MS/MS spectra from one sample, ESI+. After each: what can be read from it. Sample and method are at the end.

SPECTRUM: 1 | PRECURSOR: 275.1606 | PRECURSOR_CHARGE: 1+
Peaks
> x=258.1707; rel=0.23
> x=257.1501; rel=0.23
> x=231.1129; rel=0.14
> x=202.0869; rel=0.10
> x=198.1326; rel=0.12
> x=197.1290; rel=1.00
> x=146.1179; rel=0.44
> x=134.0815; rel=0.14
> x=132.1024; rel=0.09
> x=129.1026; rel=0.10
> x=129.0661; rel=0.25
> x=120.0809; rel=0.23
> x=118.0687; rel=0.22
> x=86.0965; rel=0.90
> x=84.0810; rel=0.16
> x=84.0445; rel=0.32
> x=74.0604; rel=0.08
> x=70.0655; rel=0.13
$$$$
Likely formula C12H22N2O5 ([M+H]+, ion C12H23N2O5+). Class: Carboxylic acids and derivatives. Estimated probability 0.95. Observed at 129 s.
Peak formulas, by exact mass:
- 257.1501 C12H21N2O4+ (H2O lost)
- 197.1290 C10H17N2O2+ (C2H6O3 lost)
- 146.1179 C7H16NO2+
- 134.0815 C5H12NO3+
- 132.1024 C6H14NO2+
- 129.1026 C6H13N2O+
- 129.0661 C5H9N2O2+
- 120.0809 C8H10N+
- 86.0965 C5H12N+
- 84.0810 C5H10N+
- 84.0445 C4H6NO+
- 74.0604 C3H8NO+
- 70.0655 C4H8N+
Possible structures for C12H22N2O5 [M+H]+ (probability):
- COC(=O)C(CC(C)C)NC(=O)C(N)CCC(=O)O (in silico) (0.18)
- something else (0.82)

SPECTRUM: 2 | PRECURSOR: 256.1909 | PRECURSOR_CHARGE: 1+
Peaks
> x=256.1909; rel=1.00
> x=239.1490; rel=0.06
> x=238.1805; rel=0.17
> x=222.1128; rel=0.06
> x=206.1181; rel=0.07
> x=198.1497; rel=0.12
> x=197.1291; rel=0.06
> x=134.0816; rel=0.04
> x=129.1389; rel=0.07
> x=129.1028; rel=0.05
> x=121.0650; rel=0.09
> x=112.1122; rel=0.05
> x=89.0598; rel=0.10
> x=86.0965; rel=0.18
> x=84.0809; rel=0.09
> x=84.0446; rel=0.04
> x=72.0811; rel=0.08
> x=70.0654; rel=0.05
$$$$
The ion is C14H26NO3+. Estimated probability 0.92. Observed at 130 s.
Peak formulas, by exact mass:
- 256.1909 C14H26NO3+ (precursor)
- 238.1805 C14H24NO2+ (H2O lost)
- 198.1497 C11H20NO2+ (C3H6O lost)
- 134.0816 C5H12NO3+
- 121.0650 C8H9O+
- 112.1122 C7H14N+
- 86.0965 C5H12N+
- 84.0809 C5H10N+
- 84.0446 C4H6NO+
- 72.0811 C4H10N+
- 70.0654 C4H8N+

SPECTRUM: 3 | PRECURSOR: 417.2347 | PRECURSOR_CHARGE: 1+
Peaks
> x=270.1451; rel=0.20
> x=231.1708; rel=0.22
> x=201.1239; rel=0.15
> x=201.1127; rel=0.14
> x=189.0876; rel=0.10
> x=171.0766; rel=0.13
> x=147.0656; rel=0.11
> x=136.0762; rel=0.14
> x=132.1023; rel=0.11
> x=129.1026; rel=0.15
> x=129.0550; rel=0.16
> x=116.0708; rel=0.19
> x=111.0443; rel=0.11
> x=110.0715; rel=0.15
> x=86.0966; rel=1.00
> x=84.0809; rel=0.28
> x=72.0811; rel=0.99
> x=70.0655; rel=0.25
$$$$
Likely formula C18H32N4O7 ([M+H]+, ion C18H33N4O7+). Estimated probability 0.95. Observed at 131 s.
Peak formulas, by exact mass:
- 270.1451 C12H20N3O4+
- 231.1708 C11H23N2O3+
- 201.1239 C9H17N2O3+
- 201.1127 C10H17O4+
- 189.0876 C7H13N2O4+
- 171.0766 C7H11N2O3+
- 147.0656 C6H11O4+
- 136.0762 C8H10NO+
- 132.1023 C6H14NO2+
- 129.1026 C6H13N2O+
- 129.0550 C6H9O3+
- 116.0708 C5H10NO2+
- 111.0443 C6H7O2+
- 110.0715 C5H8N3+
- 86.0966 C5H12N+
- 84.0809 C5H10N+
- 72.0811 C4H10N+
- 70.0655 C4H8N+

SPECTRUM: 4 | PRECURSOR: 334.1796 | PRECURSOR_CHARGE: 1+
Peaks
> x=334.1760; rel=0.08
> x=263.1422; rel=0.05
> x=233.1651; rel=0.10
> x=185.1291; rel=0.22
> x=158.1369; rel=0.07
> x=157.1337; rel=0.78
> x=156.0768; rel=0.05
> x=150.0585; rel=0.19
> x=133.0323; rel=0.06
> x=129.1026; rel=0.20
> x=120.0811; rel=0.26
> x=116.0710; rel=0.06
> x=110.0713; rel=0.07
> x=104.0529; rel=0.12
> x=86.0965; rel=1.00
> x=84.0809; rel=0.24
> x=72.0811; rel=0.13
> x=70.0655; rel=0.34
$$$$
Likely formula C14H27N3O4S ([M+H]+, ion C14H28N3O4S+). Estimated probability 0.97. Observed at 131 s.
Peak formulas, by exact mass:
- 263.1422 C11H23N2O3S+ (C3H5NO lost)
- 233.1651 C14H21N2O+
- 185.1291 C9H17N2O2+
- 157.1337 C8H17N2O+
- 156.0768 C6H10N3O2+
- 150.0585 C5H12NO2S+
- 133.0323 C5H9O2S+
- 129.1026 C6H13N2O+
- 120.0811 C8H10N+
- 116.0710 C5H10NO2+
- 110.0713 C5H8N3+
- 104.0529 C4H10NS+
- 86.0965 C5H12N+
- 84.0809 C5H10N+
- 72.0811 C4H10N+
- 70.0655 C4H8N+
Possible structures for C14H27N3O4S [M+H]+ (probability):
- Ala-Ile-Met, CCC(C)C(NC(=O)C(C)N)C(=O)NC(CCSC)C(=O)O (0.30)
- Ala-Leu-Met, CSCCC(NC(=O)C(CC(C)C)NC(=O)C(C)N)C(=O)O (0.08)
- something else (0.62)

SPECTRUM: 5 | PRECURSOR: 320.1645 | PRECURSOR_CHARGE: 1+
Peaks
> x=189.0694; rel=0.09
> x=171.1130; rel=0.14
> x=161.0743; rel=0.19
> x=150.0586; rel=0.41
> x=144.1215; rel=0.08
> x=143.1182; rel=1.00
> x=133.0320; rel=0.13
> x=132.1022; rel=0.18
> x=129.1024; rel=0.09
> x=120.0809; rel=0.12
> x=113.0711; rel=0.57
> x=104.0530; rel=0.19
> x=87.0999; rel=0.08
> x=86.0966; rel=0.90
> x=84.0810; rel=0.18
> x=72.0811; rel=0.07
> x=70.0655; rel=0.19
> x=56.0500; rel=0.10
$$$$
Likely formula C13H25N3O4S ([M+H]+, ion C13H26N3O4S+). Class: Carboxylic acids and derivatives. Estimated probability 0.98. Observed at 132 s.
Peak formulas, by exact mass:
- 189.0694 C7H13N2O2S+
- 171.1130 C8H15N2O2+
- 161.0743 C6H13N2OS+
- 150.0586 C5H12NO2S+
- 143.1182 C7H15N2O+
- 133.0320 C5H9O2S+
- 132.1022 C6H14NO2+
- 129.1024 C6H13N2O+
- 120.0809 C8H10N+
- 113.0711 C5H9N2O+
- 104.0530 C4H10NS+
- 86.0966 C5H12N+
- 84.0810 C5H10N+
- 72.0811 C4H10N+
- 70.0655 C4H8N+
- 56.0500 C3H6N+
Possible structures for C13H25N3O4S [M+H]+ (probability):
- Gly-Leu-Met, CSCCC(NC(=O)C(CC(C)C)NC(=O)CN)C(=O)O (0.21)
- Gly-Ile-Met, CCC(C)C(NC(=O)CN)C(=O)NC(CCSC)C(=O)O (0.04)
- something else (0.75)

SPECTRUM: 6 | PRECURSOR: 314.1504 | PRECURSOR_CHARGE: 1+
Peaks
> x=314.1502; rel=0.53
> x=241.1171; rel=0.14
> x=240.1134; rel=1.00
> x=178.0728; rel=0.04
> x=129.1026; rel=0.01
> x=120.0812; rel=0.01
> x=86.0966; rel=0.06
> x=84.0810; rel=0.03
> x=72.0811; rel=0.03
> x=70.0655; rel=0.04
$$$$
Ion C17H20N3O3+; neutral C17H19N3O3, RDBE 10; structure open. Observed at 136 s.
Peak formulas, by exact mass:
- 314.1502 C17H20N3O3+ (precursor)
- 240.1134 C14H14N3O+ (C3H6O2 lost)
- 86.0966 C5H12N+

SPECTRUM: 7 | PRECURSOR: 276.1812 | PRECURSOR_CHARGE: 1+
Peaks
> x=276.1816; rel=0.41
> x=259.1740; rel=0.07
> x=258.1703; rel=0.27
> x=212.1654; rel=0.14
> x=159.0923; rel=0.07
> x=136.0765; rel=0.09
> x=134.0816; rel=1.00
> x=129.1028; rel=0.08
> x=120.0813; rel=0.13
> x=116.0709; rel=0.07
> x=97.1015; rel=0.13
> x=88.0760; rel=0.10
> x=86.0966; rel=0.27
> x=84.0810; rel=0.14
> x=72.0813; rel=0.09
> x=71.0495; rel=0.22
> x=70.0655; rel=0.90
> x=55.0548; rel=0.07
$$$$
Likely formula C13H25NO5 ([M+H]+, ion C13H26NO5+). Class: Carboxylic acids and derivatives. Estimated probability 0.97. Observed at 139 s.
Peak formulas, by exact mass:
- 276.1816 C13H26NO5+ (precursor)
- 258.1703 C13H24NO4+ (H2O lost)
- 212.1654 C12H22NO2+ (CH2O2 + H2O lost)
- 136.0765 C8H10NO+
- 134.0816 C5H12NO3+
- 120.0813 C8H10N+
- 116.0709 C5H10NO2+
- 97.1015 C7H13+
- 88.0760 C4H10NO+
- 86.0966 C5H12N+
- 84.0810 C5H10N+
- 72.0813 C4H10N+
- 71.0495 C4H7O+
- 70.0655 C4H8N+
- 55.0548 C4H7+

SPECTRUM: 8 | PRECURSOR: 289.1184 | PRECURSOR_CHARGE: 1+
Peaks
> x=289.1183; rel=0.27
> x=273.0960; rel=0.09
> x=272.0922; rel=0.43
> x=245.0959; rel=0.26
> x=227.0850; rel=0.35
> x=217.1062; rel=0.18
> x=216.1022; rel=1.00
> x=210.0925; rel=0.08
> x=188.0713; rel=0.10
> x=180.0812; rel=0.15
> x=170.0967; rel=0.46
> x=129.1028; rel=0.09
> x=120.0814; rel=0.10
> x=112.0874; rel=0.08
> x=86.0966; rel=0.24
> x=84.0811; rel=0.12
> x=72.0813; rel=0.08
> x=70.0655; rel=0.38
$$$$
Likely formula C15H16N2O4 ([M+H]+, ion C15H17N2O4+). Class: Harmala alkaloids. Estimated probability 0.96. Observed at 141 s.
Peak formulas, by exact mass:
- 289.1183 C15H17N2O4+ (precursor)
- 272.0922 C15H14NO4+ (NH3 lost)
- 216.1022 C13H14NO2+ (C2H3NO2 lost)
- 210.0925 C14H12NO+ (CH5NO3 lost)
- 188.0713 C11H10NO2+
- 180.0812 C13H10N+
- 170.0967 C12H12N+
- 120.0814 C8H10N+
- 86.0966 C5H12N+
- 84.0811 C5H10N+
- 72.0813 C4H10N+
- 70.0655 C4H8N+
Possible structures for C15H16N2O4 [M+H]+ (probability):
- O=C(O)CCC1NC(C(=O)O)Cc2c1[nH]c1ccccc21 (0.50)
- O=C(O)CCC1(C(=O)O)NCCc2c1[nH]c1ccccc21 (0.05)
- something else (0.45)

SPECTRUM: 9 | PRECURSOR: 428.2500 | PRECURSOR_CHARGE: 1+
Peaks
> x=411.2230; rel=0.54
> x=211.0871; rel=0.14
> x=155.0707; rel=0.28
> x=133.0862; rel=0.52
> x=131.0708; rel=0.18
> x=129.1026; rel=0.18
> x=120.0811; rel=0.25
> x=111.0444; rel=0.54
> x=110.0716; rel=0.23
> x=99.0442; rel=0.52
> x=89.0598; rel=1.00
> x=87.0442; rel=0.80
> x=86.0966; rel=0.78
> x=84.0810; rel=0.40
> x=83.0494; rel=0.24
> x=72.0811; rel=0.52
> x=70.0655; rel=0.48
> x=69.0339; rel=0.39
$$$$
The ion is C18H38NO10+. Estimated probability 0.94. Observed at 141 s.
Peak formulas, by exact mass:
- 411.2230 C18H35O10+ (NH3 lost)
- 155.0707 C8H11O3+
- 133.0862 C6H13O3+
- 131.0708 C6H11O3+
- 111.0444 C6H7O2+
- 99.0442 C5H7O2+
- 89.0598 C4H9O2+
- 87.0442 C4H7O2+
- 83.0494 C5H7O+
- 69.0339 C4H5O+

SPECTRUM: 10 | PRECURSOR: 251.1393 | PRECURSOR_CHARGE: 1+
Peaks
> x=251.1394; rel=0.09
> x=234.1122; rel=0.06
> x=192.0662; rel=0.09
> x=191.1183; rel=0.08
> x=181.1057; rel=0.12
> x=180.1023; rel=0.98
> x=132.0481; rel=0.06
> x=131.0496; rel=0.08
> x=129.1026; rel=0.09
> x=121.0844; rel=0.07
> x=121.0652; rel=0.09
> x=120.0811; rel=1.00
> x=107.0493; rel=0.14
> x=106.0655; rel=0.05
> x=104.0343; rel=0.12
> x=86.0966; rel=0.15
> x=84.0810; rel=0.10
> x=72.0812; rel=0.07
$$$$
Likely formula C13H18N2O3 ([M+H]+, ion C13H19N2O3+). Class: Carboxylic acids and derivatives. Estimated probability 0.96. Observed at 142 s.
Peak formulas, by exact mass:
- 251.1394 C13H19N2O3+ (precursor)
- 234.1122 C13H16NO3+ (NH3 lost)
- 192.0662 C10H10NO3+ (C3H9N lost)
- 191.1183 C11H15N2O+ (C2H4O2 lost)
- 180.1023 C10H14NO2+ (C3H5NO lost)
- 131.0496 C9H7O+
- 129.1026 C6H13N2O+
- 121.0652 C8H9O+
- 120.0811 C8H10N+
- 107.0493 C7H7O+
- 106.0655 C7H8N+
- 104.0343 C3H6NO3+
- 86.0966 C5H12N+
- 84.0810 C5H10N+
- 72.0812 C4H10N+
Possible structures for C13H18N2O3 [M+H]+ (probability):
- COC(=O)C(Cc1ccccc1)NC(=O)C(C)N (0.18)
- something else (0.82)

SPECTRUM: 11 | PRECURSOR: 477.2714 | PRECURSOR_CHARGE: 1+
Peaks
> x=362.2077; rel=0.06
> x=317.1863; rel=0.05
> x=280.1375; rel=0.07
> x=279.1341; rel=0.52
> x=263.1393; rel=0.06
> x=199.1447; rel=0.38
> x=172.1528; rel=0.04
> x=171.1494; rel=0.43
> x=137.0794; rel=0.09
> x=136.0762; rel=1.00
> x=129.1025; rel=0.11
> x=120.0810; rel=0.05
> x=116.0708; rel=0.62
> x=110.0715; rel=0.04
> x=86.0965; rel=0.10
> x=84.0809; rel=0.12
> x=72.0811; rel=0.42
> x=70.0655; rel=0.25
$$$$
Likely formula C24H36N4O6 ([M+H]+, ion C24H37N4O6+). Class: Polypeptides. Estimated probability 0.99. Observed at 144 s.
Peak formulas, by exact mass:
- 362.2077 C19H28N3O4+
- 317.1863 C18H25N2O3+
- 279.1341 C14H19N2O4+
- 263.1393 C14H19N2O3+
- 199.1447 C10H19N2O2+
- 171.1494 C9H19N2O+
- 136.0762 C8H10NO+
- 129.1025 C6H13N2O+
- 120.0810 C8H10N+
- 116.0708 C5H10NO2+
- 110.0715 C5H8N3+
- 86.0965 C5H12N+
- 84.0809 C5H10N+
- 72.0811 C4H10N+
- 70.0655 C4H8N+
Possible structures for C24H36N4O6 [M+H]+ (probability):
- CC(C)C(N)C(=O)NC(C(=O)NC(Cc1ccc(O)cc1)C(=O)N1CCCC1C(=O)O)C(C)C (in silico) (0.19)
- something else (0.81)

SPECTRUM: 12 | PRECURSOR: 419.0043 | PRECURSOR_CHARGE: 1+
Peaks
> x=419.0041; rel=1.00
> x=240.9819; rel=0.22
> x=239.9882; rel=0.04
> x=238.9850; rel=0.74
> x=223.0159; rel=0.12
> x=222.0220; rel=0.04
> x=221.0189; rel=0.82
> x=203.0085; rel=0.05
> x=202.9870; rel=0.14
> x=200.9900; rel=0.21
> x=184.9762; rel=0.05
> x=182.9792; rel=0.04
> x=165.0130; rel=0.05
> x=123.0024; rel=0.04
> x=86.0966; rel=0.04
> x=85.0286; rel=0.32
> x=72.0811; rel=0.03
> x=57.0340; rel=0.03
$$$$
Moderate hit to Sucralose, OCC1OC(OC2(CCl)OC(CCl)C(O)C2O)C(O)C(O)C1Cl; C12H19Cl3O8 as [M+Na]+. The formula is firmer than the structure. Class: Organic oxygen compounds / Organooxygen compounds. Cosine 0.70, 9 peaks. Observed at 144 s.
Peak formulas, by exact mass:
- 419.0041 C12H19Cl3NaO8+ (precursor)
- 238.9850 C6H10Cl2NaO4+
- 221.0189 C6H11ClNaO5+
- 203.0085 C6H9ClNaO4+
- 85.0286 C4H5O2+

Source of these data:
Source: Homo sapiens
MS platform: Q Exactive
Preparation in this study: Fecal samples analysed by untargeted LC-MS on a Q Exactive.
Clinical group: inflammatory bowel disease
Material: feces
Study: IBD Stool Samples Metabolomics
Accession: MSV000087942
